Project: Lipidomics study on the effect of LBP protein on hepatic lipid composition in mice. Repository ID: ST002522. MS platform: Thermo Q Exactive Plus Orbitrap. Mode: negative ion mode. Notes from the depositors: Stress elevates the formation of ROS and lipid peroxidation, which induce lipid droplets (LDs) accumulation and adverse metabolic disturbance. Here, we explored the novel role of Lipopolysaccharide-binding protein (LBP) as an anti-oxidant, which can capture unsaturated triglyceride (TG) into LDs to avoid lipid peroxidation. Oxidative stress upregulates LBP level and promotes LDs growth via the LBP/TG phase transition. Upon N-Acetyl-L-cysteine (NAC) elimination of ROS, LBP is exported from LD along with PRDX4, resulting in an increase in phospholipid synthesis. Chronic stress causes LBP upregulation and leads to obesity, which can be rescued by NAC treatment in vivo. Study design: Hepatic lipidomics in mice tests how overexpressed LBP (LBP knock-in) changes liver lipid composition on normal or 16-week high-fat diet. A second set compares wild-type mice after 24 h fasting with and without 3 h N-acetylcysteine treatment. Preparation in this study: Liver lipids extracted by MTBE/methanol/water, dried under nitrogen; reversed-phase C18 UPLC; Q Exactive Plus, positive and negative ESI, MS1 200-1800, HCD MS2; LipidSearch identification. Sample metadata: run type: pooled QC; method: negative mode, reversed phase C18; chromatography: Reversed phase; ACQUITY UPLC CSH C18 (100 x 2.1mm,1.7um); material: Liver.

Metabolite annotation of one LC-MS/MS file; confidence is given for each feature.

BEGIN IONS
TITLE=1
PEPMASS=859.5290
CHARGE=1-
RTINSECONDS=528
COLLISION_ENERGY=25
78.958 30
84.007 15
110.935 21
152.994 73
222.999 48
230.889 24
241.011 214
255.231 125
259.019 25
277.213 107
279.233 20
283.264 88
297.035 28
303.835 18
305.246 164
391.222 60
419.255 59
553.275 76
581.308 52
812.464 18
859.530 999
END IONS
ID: [M-H]- of PI 16:0_20:3, C45H81O13P (rule-based lipid annotation).

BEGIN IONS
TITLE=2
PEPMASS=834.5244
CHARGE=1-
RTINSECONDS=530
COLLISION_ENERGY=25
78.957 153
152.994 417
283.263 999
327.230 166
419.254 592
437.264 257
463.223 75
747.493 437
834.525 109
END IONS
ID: phosphatidylserine; PS 18:0_22:6; C46H78NO10P; [M-H]-. Double-bond positions are not determined.

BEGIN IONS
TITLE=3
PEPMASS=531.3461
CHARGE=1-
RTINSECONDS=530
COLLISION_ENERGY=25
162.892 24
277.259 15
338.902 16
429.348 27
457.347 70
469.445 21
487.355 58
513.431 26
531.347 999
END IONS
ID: Unassigned.

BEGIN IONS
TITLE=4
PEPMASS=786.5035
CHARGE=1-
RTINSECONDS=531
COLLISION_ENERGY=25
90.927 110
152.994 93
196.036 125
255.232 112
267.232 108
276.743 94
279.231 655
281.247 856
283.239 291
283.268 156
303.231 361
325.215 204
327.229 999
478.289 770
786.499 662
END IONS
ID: Level 3: PE 40:8 | C45H74NO8P | [M-H]-.

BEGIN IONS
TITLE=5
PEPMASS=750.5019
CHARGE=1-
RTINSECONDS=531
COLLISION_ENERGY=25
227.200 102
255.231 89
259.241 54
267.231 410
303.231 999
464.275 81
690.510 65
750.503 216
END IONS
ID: [M-H]- of PE 17:1_20:4, C42H74NO8P (rule-based lipid annotation).

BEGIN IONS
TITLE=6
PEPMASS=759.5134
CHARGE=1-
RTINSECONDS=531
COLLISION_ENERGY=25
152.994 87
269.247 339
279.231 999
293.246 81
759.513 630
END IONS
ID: Head-group and chain ions give phosphatidylglycerol (or its isomer BMP): PG 17:0_18:2, C41H77O10P, [M-H]-.

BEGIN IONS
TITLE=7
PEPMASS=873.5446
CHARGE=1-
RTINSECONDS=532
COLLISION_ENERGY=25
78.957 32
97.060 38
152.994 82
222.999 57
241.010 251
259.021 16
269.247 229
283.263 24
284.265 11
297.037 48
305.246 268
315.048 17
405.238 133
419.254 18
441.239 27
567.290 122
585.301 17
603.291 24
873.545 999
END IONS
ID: Level 3: PI 17:0_20:3 | C46H83O13P | [M-H]-.

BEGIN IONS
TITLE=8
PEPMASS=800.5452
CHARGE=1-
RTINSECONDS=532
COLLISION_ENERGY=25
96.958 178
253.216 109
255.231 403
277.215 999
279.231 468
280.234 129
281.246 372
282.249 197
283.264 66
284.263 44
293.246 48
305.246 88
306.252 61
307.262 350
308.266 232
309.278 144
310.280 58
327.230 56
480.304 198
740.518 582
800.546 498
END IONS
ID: No annotation.

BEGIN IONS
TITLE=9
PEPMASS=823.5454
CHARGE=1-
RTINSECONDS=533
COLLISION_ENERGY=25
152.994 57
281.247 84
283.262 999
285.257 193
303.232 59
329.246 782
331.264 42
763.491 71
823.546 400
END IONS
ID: [M-H]- of PG 18:0_22:5, C46H81O10P (rule-based lipid annotation).

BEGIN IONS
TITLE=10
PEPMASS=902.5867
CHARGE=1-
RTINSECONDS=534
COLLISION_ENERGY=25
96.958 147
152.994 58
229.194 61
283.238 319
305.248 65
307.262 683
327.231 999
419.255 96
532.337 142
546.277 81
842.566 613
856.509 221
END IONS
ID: Lipid: PC 20:2_22:6 (C50H84NO8P, [M+HCOO]-). Double-bond positions are not determined.

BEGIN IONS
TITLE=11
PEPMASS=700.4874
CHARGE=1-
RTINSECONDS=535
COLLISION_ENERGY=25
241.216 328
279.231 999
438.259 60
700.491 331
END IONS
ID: [M-H]- of PE 15:0_18:2, C38H72NO8P (rule-based lipid annotation).

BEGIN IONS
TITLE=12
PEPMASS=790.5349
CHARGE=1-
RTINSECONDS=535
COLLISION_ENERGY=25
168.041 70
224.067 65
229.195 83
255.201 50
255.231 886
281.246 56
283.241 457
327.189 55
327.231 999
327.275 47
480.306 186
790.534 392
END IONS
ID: Composition C45H77NO8P-; not identified further. Class: Glycerophospholipids.

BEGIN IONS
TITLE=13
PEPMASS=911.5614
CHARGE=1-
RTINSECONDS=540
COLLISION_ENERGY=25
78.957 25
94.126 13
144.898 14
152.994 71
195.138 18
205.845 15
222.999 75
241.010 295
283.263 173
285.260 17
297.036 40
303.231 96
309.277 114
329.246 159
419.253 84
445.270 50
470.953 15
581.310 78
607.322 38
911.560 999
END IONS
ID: phosphatidylinositol; PI 40:5; C49H85O13P; [M-H]-.

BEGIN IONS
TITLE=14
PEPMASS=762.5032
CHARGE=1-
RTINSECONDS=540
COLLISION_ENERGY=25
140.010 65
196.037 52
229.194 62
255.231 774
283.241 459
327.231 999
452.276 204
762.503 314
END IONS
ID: [M-H]- of PE 16:0_22:6, C43H74NO8P (rule-based lipid annotation).

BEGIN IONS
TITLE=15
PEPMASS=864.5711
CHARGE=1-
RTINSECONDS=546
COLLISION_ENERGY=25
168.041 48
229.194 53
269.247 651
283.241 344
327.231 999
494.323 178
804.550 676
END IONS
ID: Level 3: PC 17:0_22:6 | C47H82NO8P | [M+HCOO]-. Chain lengths come from the fragments; sn-positions and double-bond positions are open.

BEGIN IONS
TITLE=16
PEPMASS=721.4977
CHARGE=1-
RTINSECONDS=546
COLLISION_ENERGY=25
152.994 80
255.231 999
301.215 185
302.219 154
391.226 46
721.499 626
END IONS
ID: [M-H]- of PG 16:0_16:0, C38H75O10P (rule-based lipid annotation).

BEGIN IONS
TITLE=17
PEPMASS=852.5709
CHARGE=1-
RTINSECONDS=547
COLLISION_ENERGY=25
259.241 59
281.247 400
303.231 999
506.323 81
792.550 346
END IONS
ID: Lipid: PC 18:1_20:4 (C46H82NO8P, [M+HCOO]-).

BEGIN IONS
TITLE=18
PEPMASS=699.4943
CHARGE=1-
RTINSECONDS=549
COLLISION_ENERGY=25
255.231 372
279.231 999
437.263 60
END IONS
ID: C39H72O8P-; most likely C39H73O8P as [M-H]-. No structure assigned. Class: Glycerophospholipids.
Structure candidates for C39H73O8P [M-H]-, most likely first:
  CCCCCC=CCC=CCCCCCCCC(=O)OCC(COP(=O)(O)OCC)OC(=O)CCCCCCCCCCCCCCC (30%)
  1-palmitoyl-2-linoleoyl-glycero-3-phosphoethanol, CCCCCC=CCC=CCCCCCCCC(=O)OC(COC(=O)CCCCCCCCCCCCCCC)COP(=O)(O)OCC (29%)
  CCCCC=CCC=CCCCCCCCC(=O)OC(COC(=O)CCCCCCCCCCCCCCCC)COP(=O)(O)OCC (6%)
  CCCCCC=CCC=CCCCCCCCC(=O)OC(COC(=O)C(C)CCCCCCCCCCCCC)COP(=O)(O)OCC (5%)
  other (30%)
